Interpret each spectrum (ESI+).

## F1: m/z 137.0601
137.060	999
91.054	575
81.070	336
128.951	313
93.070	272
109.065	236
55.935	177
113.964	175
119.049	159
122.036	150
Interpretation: Composition C8H9O2+; not identified further. Confidence 0.99. Retention 1.1 min.
Assigned peaks: 81.070 C6H9+ (C2O2 lost) | 91.054 C7H7+ (CH2O2 lost) | 93.070 C7H9+ (CO2 lost) | 109.065 C7H9O+ (CO lost) | 119.049 C8H7O+ (H2O lost) | 122.036 C7H6O2+• | 137.060 C8H9O2+ precursor
Candidates for C8H8O2 [M+H]+, with the chance of each: 3-(5-Methyl-2-furyl)prop-2-enal, Cc1ccc(C=CC=O)o1 (0.07) | Phenylacetic acid, O=C(O)Cc1ccccc1 (0.05) | not listed (0.88)

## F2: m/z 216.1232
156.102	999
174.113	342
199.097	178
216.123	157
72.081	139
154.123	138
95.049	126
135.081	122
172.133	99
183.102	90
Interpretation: Composition C10H18NO4+; not identified further. Confidence 1.00. Retention 1.2 min.
Assigned peaks: 72.081 C4H10N+ | 95.049 C6H7O+ | 135.081 C9H11O+ (CH7NO3 lost) | 154.123 C9H16NO+ (CH2O3 lost) | 156.102 C8H14NO2+ (C2H4O2 lost) | 172.133 C9H18NO2+ (CO2 lost) | 174.113 C8H16NO3+ (C2H2O lost) | 199.097 C10H15O4+ (NH3 lost) | 216.123 C10H18NO4+ precursor

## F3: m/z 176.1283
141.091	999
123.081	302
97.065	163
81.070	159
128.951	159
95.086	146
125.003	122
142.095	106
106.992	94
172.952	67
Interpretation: Ion C8H18NO3+, likely [M+NH4]+ of C8H14O3; structure open. Confidence 0.94. Retention 1.4 min.
Assigned peaks: 81.070 C6H9+ (C2H9NO3 lost) | 95.086 C7H11+ (CH7NO3 lost) | 97.065 C6H9O+ (C2H9NO2 lost) | 123.081 C8H11O+ (2 H2O + NH3 lost) | 141.091 C8H13O2+ (H2O + NH3 lost)
Candidates for C8H14O3 [M+NH4]+, with the chance of each: 5-ethyl-5-[(1R)-1-hydroxyethyl]oxolan-2-one, CCC1(C(C)O)CCC(=O)O1 (0.05) | 4-ethyl-5-oxohexanoic acid, CCC(CCC(=O)O)C(C)=O (0.05) | 6-(1-hydroxyethyl)-5-methyloxan-2-one, CC(O)C1OC(=O)CCC1C (0.04) | not listed (0.86)

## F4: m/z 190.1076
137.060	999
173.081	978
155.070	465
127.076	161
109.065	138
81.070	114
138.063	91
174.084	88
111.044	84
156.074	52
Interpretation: Composition C8H16NO4+; not identified further. Confidence 1.00. Retention 1.4 min.
Assigned peaks: 81.070 C6H9+ | 109.065 C7H9O+ (CH7NO3 lost) | 111.044 C6H7O2+ (C2H9NO2 lost) | 127.076 C7H11O2+ (CH5NO2 lost) | 137.060 C8H9O2+ (2 H2O + NH3 lost) | 155.070 C8H11O3+ (H2O + NH3 lost) | 173.081 C8H13O4+ (NH3 lost)

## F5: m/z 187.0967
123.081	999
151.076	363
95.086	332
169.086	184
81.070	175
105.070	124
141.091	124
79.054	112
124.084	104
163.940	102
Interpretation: Composition C9H15O4+; not identified further. Confidence 1.00. Retention 1.7 min.
Assigned peaks: 79.054 C6H7+ | 81.070 C6H9+ | 95.086 C7H11+ (C2H4O4 lost) | 105.070 C8H9+ (CH6O4 lost) | 123.081 C8H11O+ (CH2O2 + H2O lost) | 141.091 C8H13O2+ (CH2O2 lost) | 151.076 C9H11O2+ (2 H2O lost) | 169.086 C9H13O3+ (H2O lost)

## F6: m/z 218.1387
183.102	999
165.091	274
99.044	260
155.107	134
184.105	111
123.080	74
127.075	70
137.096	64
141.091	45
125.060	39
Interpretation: Ion C10H20NO4+, likely [M+NH4]+ of C10H16O4; structure open. Confidence 0.99. Retention 1.7 min.
Assigned peaks: 99.044 C5H7O2+ | 123.080 C8H11O+ (C2H9NO3 lost) | 127.075 C7H11O2+ (C3H9NO2 lost) | 137.096 C9H13O+ (CH7NO3 lost) | 141.091 C8H13O2+ (C2H7NO2 lost) | 155.107 C9H15O2+ (CH5NO2 lost) | 165.091 C10H13O2+ (2 H2O + NH3 lost) | 183.102 C10H15O3+ (H2O + NH3 lost)
Candidates for C10H16O4 [M+NH4]+, with the chance of each: 6,9-dioxo-decanoic acid, CC(=O)CCC(=O)CCCCC(=O)O (0.18) | not listed (0.82)

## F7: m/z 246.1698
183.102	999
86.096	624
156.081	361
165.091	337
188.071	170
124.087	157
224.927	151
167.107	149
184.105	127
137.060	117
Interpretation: Composition C12H24NO4+; not identified further. Confidence 0.93. Retention 1.7 min.
Assigned peaks: 165.091 C10H13O2+ (C2H11NO2 lost) | 167.107 C10H15O2+ (C2H9NO2 lost) | 183.102 C10H15O3+ (C2H9NO lost)

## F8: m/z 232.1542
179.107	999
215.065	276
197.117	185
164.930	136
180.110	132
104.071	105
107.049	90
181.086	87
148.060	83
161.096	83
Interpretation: Ion C11H22NO4+, likely [M+NH4]+ of C11H18O4; structure open. Confidence 0.93. Retention 1.8 min.
Assigned peaks: 107.049 C7H7O+ | 161.096 C11H13O+ (H9NO3 lost) | 179.107 C11H15O2+ (2 H2O + NH3 lost) | 197.117 C11H17O3+ (H2O + NH3 lost)
